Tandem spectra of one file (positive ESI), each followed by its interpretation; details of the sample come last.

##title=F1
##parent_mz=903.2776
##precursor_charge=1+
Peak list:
71.0498 : 57
78.9143 : 21
85.0290 : 106 (C4H5O2+)
85.0364 : 22
113.8709 : 23
129.0544 : 53 (C6H9O3+)
147.0654 : 27 (C6H11O4+)
199.7936 : 24
287.0550 : 1000 (C15H11O6+)
315.2409 : 27
449.1075 : 412 (C21H21O11+)
601.9807 : 28
745.7864 : 38
792.4481 : 30
835.2499 : 27
Interpretation: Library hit: CC1OC(OCC2OC(Oc3c(-c4ccc(O)cc4)oc4cc(OC5OC(CO)C(O)C(O)C5OC5OC(C)C(O)C(O)C5O)cc(O)c4c3=O)C(O)C(O)C2O)C(O)C(O)C1O; C39H50O24; [M+H]+. Regioisomers cannot be ruled out by MS2. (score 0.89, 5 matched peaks). Observed at 199 s.

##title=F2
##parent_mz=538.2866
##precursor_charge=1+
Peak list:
69.0342 : 75 (C4H5O+)
83.0497 : 237 (C5H7O+)
85.0290 : 87 (C4H5O2+)
87.0445 : 148 (C4H7O2+)
93.0703 : 60 (C7H9+)
95.0497 : 104 (C6H7O+)
97.0289 : 186 (C5H5O2+)
97.0653 : 52 (C6H9O+)
99.0444 : 67 (C5H7O2+)
107.0857 : 82 (C8H11+)
109.0652 : 157 (C7H9O+)
109.1015 : 198 (C8H13+)
115.0392 : 324 (C5H7O3+)
119.0858 : 69 (C9H11+)
121.1013 : 106 (C9H13+)
123.1170 : 55 (C9H15+)
133.0496 : 317 (C5H9O4+)
133.1012 : 340 (C10H13+)
135.0805 : 54 (C9H11O+)
135.1170 : 99 (C10H15+)
139.1117 : 90 (C9H15O+)
145.0498 : 51 (C6H9O4+)
147.1166 : 83 (C11H15+)
149.1324 : 152 (C11H17+)
150.0759 : 61 (C5H12NO4+)
151.1116 : 82 (C10H15O+)
153.0908 : 198 (C9H13O2+)
161.1324 : 382 (C12H17+)
163.1480 : 84 (C12H19+)
165.1274 : 47 (C11H17O+)
167.1430 : 149 (C11H19O+)
173.1324 : 426 (C13H17+)
191.1429 : 693 (C13H19O+)
209.1535 : 1000 (C13H21O2+)
227.1641 : 178 (C13H23O3+)
353.1956 : 54
Interpretation: Likely formula C24H40O12 ([M+NH4]+, ion C24H44NO12+). Confidence 0.98. Observed at 230 s.

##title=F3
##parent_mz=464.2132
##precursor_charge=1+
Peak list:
61.0291 : 34
69.0342 : 39
85.0289 : 850 (C4H5O2+)
91.0395 : 65 (C3H7O3+)
97.0288 : 182 (C5H5O2+)
99.0444 : 28
105.0702 : 47 (C8H9+)
109.0287 : 57 (C6H5O2+)
127.0391 : 407 (C6H7O3+)
145.0495 : 1000 (C6H9O4+)
147.0802 : 20
163.0601 : 318 (C6H11O5+)
231.1015 : 22
285.1330 : 41 (C14H21O6+)
Interpretation: Likely formula C20H30O11 ([M+NH4]+, ion C20H34NO11+). Likely class: Organooxygen compounds. Confidence 1.00. Observed at 234 s.
Structure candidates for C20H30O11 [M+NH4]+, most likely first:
  0.13 OCC1OC(OCC2OC(OCCc3ccccc3)C(O)C(O)C2O)C(O)C(O)C1O
  0.07 Phenethyl sophoroside, OCC1OC(OC2C(OCCc3ccccc3)OC(CO)C(O)C2O)C(O)C(O)C1O
  0.80 not listed

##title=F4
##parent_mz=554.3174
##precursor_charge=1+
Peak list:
85.0290 : 82 (C4H5O2+)
95.0860 : 45 (C7H11+)
99.0809 : 71 (C6H11O+)
107.0859 : 38
121.1014 : 89 (C9H13+)
127.0390 : 35
135.1169 : 23
145.0496 : 83 (C6H9O4+)
163.0600 : 36
177.1638 : 1000 (C13H21+)
195.1744 : 219 (C13H23O+)
213.1848 : 360 (C13H25O2+)
Interpretation: Likely formula C25H44O12 ([M+NH4]+, ion C25H48NO12+). Confidence 0.99. Observed at 237 s.

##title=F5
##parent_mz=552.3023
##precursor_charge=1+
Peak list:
71.0498 : 37
81.0704 : 51 (C6H9+)
85.0290 : 128 (C4H5O2+)
85.0654 : 55 (C5H9O+)
95.0859 : 79 (C7H11+)
97.0290 : 56 (C5H5O2+)
97.0652 : 117 (C6H9O+)
105.0702 : 253 (C8H9+)
107.0855 : 67 (C8H11+)
109.0290 : 44 (C6H5O2+)
119.0858 : 307 (C9H11+)
121.1014 : 54 (C9H13+)
123.1170 : 42 (C9H15+)
127.0391 : 110 (C6H7O3+)
133.1012 : 247 (C10H13+)
135.0808 : 104 (C9H11O+)
135.1169 : 151 (C10H15+)
137.0961 : 108 (C9H13O+)
145.0494 : 117 (C6H9O4+)
147.1169 : 141 (C11H15+)
163.1121 : 108 (C11H15O+)
165.1273 : 229 (C11H17O+)
175.1133 : 72
175.1482 : 1000 (C13H19+)
191.1065 : 44 (C12H15O2+)
193.1223 : 290 (C12H17O2+)
193.1590 : 145 (C13H21O+)
209.1167 : 97 (C12H17O3+)
211.1326 : 286 (C12H19O3+)
291.1593 : 43 (C17H23O4+)
301.1431 : 54 (C18H21O4+)
309.1690 : 53
319.1541 : 440
337.1641 : 310
355.1751 : 218
373.1857 : 41 (C18H29O8+)
Interpretation: Likely formula C25H42O12 ([M+NH4]+, ion C25H46NO12+). Confidence 0.99. Observed at 251 s.
Structure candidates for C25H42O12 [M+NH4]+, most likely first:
  0.07 3-hydroxy-beta-ionol 3-[glucosyl-(1->6)-glucoside], CC1=C(C=CC(C)O)C(C)(C)CC(OC2OC(COC3OC(CO)C(O)C(O)C3O)C(O)C(O)C2O)C1
  0.05 CC1=C(C=CC(C)OC2OC(CO)C(O)C(O)C2O)C(C)(C)CC(OC2OC(CO)C(O)C(O)C2O)C1
  0.88 not listed

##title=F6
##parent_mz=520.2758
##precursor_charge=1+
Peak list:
69.0341 : 28
85.0288 : 28
87.0446 : 54 (C4H7O2+)
97.0288 : 39
115.0392 : 117 (C5H7O3+)
119.0856 : 30
131.0855 : 63 (C10H11+)
133.0496 : 116 (C5H9O4+)
145.1013 : 36
147.1168 : 75 (C11H15+)
150.0758 : 38
158.1087 : 42
173.1325 : 1000 (C13H17+)
191.1430 : 406 (C13H19O+)
305.1741 : 25
Interpretation: The ion is C24H42NO11+. Likely class: Fatty Acyls. Confidence 1.00. Observed at 263 s.

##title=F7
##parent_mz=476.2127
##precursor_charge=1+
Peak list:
57.0343 : 166 (C3H5O+)
61.0292 : 74 (C2H5O2+)
69.0342 : 215 (C4H5O+)
73.0291 : 596 (C3H5O2+)
85.0290 : 416 (C4H5O2+)
87.0446 : 186 (C4H7O2+)
91.0395 : 27
97.0288 : 574 (C5H5O2+)
99.0446 : 23
105.0702 : 22
109.0289 : 23 (C6H5O2+)
115.0392 : 973 (C5H7O3+)
124.0522 : 27
127.0391 : 222 (C6H7O3+)
132.0656 : 29
133.0496 : 535 (C5H9O4+)
137.0596 : 96
144.0655 : 76
145.0495 : 302 (C6H9O4+)
150.0760 : 107 (C5H12NO4+)
162.0763 : 58
163.0598 : 55 (C6H11O5+)
165.0910 : 1000 (C10H13O2+)
180.0869 : 49 (C6H14NO5+)
189.0912 : 37 (C12H13O2+)
193.0500 : 22
201.0913 : 32
223.0602 : 45 (C11H11O5+)
231.1014 : 35 (C14H15O3+)
241.0707 : 62 (C11H13O6+)
243.1013 : 23 (C15H15O3+)
259.0819 : 43 (C11H15O7+)
261.1120 : 47 (C15H17O4+)
Interpretation: Level 3: related to the [M+NH4]+ ion of a known compound, CC(C)=CCc1cc(OC2OC(COC3OCC(O)(CO)C3O)C(O)C(O)C2O)ccc1O, with -CH2 (-14.0157 Da). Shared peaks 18, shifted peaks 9. Ion C21H34NO11+, neutral C21H30O11. Reads as one CH2 fewer (demethylated form or lower homolog). Treat the relationship as a lead only. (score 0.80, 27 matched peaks). Observed at 291 s.

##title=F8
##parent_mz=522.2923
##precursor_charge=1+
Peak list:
85.0654 : 32
99.0808 : 522 (C6H11O+)
133.0494 : 26
133.1012 : 112 (C10H13+)
135.1168 : 54 (C10H15+)
175.1483 : 36
193.1587 : 1000 (C13H21O+)
359.1867 : 26
Interpretation: Likely formula C24H40O11 ([M+NH4]+, ion C24H44NO11+). Confidence 0.98. Observed at 306 s.

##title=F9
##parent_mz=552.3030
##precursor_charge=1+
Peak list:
76.0435 : 20
85.0290 : 311 (C4H5O2+)
91.0397 : 31
97.0290 : 77 (C5H5O2+)
97.0655 : 48 (C6H9O+)
105.0704 : 25
109.0287 : 22
119.0860 : 33
123.1168 : 23
127.0390 : 136 (C6H7O3+)
133.1014 : 68 (C10H13+)
135.1168 : 37
145.0496 : 328 (C6H9O4+)
149.1329 : 79 (C11H17+)
163.0600 : 105 (C6H11O5+)
175.1484 : 379 (C13H19+)
193.1589 : 767 (C13H21O+)
211.1692 : 1000 (C13H23O2+)
325.1142 : 22
387.9918 : 26
393.0267 : 24
453.0414 : 23
Interpretation: Likely formula C25H42O12 ([M+NH4]+, ion C25H46NO12+). Confidence 0.95. Observed at 317 s.

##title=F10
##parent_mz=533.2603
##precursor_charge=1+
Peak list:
61.0292 : 26
69.0342 : 53 (C4H5O+)
85.0290 : 531 (C4H5O2+)
87.0448 : 28
91.0394 : 34
97.0289 : 139 (C5H5O2+)
97.0650 : 24
99.0444 : 34
109.0288 : 42 (C6H5O2+)
123.0807 : 38
127.0391 : 250 (C6H7O3+)
133.1008 : 23
135.0805 : 116 (C9H11O+)
135.1168 : 34
145.0496 : 440 (C6H9O4+)
163.0601 : 52 (C6H11O5+)
165.1274 : 183 (C11H17O+)
171.0648 : 24
175.1482 : 44 (C13H19+)
189.0756 : 25
191.1430 : 1000 (C13H19O+)
193.1589 : 150 (C13H21O+)
207.1383 : 29
209.1536 : 152 (C13H21O2+)
353.1960 : 32
371.2062 : 85 (C19H31O7+)
533.2592 : 281 (C25H41O12+ precursor)
Interpretation: The ion is C25H41O12+. Confidence 0.98. Observed at 322 s.

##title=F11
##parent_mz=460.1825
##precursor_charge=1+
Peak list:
85.0290 : 485 (C4H5O2+)
87.0086 : 68 (C3H3O3+)
97.0291 : 137 (C5H5O2+)
105.0183 : 252 (C3H5O4+)
108.0444 : 67
109.0288 : 112 (C6H5O2+)
127.0390 : 685 (C6H7O3+)
145.0494 : 337 (C6H9O4+)
154.1915 : 48
159.0287 : 171 (C6H7O5+)
163.0753 : 124 (C10H11O2+)
195.1017 : 1000 (C11H15O3+)
231.0502 : 70 (C9H11O7+)
248.0773 : 112 (C9H14NO7+)
339.1707 : 82
340.1747 : 254 (C17H26NO6+)
358.1817 : 80
386.1778 : 93
Interpretation: The ion is C20H30NO11+. Confidence 1.00. Observed at 324 s.

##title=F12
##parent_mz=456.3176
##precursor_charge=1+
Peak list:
59.0499 : 414 (C3H7O+)
103.0757 : 133 (C5H11O2+)
115.0757 : 44 (C6H11O2+)
117.0909 : 115 (C6H13O2+)
122.0979 : 24
131.0703 : 1000 (C6H11O3+)
175.1335 : 33
189.1122 : 53 (C9H17O4+)
233.1745 : 23
398.2403 : 26
448.7556 : 27
Interpretation: Likely formula C21H42O9 ([M+NH4]+, ion C21H46NO9+). Confidence 0.99. Observed at 378 s.
Structure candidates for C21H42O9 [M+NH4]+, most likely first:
  0.15 CC(O)COC(C)COC(C)COC(C)COC(C)COC(C)COC(C)C(=O)O (in silico)
  0.05 CC(O)COC(C)COC(C)COC(C)COC(C)COC(C)COCCC(=O)O
  0.80 not listed

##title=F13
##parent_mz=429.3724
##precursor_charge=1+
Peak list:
57.0707 : 91 (C4H9+)
69.0706 : 23
71.0862 : 92 (C5H11+)
81.0705 : 34
83.0862 : 34
85.1017 : 67 (C6H13+)
95.0860 : 41 (C7H11+)
97.1015 : 21
109.1016 : 25
149.0961 : 69 (C10H13O+)
163.1118 : 200 (C11H15O+)
165.0910 : 1000 (C10H13O2+)
175.1117 : 52 (C12H15O+)
177.0911 : 88 (C11H13O2+)
189.1272 : 24
191.1066 : 111 (C12H15O2+)
201.1275 : 37
205.1224 : 125 (C13H17O2+)
215.1436 : 21
219.1380 : 98 (C14H19O2+)
233.1539 : 42 (C15H21O2+)
247.1692 : 30
261.1842 : 20
275.2008 : 30
289.2163 : 32
303.2319 : 40
317.2469 : 24
373.3103 : 24
397.1187 : 23
401.3396 : 41
411.3627 : 24
429.3726 : 562 (C29H49O2+ precursor)
Interpretation: The ion is C29H49O2+. Likely class: Prenol lipids. Confidence 0.99. Observed at 468 s.

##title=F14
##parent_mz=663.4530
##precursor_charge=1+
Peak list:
57.0706 : 21
383.1417 : 44 (C22H24O4P+)
439.2030 : 222 (C26H32O4P+)
495.2656 : 1000 (C30H40O4P+)
551.3284 : 647 (C34H48O4P+)
607.3910 : 369 (C38H56O4P+ loss of C4H8)
663.4532 : 97 (C42H64O4P+ precursor)
Interpretation: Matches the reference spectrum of Tris(2,4-di-tert-butylphenyl)phosphate. Formula C42H63O4P, ion [M+H]+, structure CC(C)(C)c1ccc(OP(=O)(Oc2ccc(C(C)(C)C)cc2C(C)(C)C)Oc2ccc(C(C)(C)C)cc2C(C)(C)C)c(C(C)(C)C)c1. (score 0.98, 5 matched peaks). Observed at 479 s.

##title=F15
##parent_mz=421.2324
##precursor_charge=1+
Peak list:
141.0886 : 8
146.9817 : 215 (C2H5NaO4P+)
203.0442 : 58 (C6H13NaO4P+)
221.0549 : 84 (C6H15NaO5P+)
321.1435 : 333 (C12H27NaO6P+)
421.2321 : 1000 (C18H39NaO7P+ precursor)
Interpretation: Likely formula C18H39O7P ([M+Na]+, ion C18H39NaO7P+). Confidence 1.00. Observed at 491 s.
Structure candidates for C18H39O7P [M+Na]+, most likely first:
  0.17 Tri(butoxyethyl)phosphate, CCCCOCCOP(=O)(OCCOCCCC)OCCOCCCC
  0.83 not listed

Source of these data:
Sample origin: Catharanthus
Acquired on: Orbitrap Fusion
Study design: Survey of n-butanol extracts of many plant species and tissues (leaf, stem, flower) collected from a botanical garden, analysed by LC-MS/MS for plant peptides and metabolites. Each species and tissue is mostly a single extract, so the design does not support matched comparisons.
Material: leaf
Setting: botanical garden, adult live plants
Dataset: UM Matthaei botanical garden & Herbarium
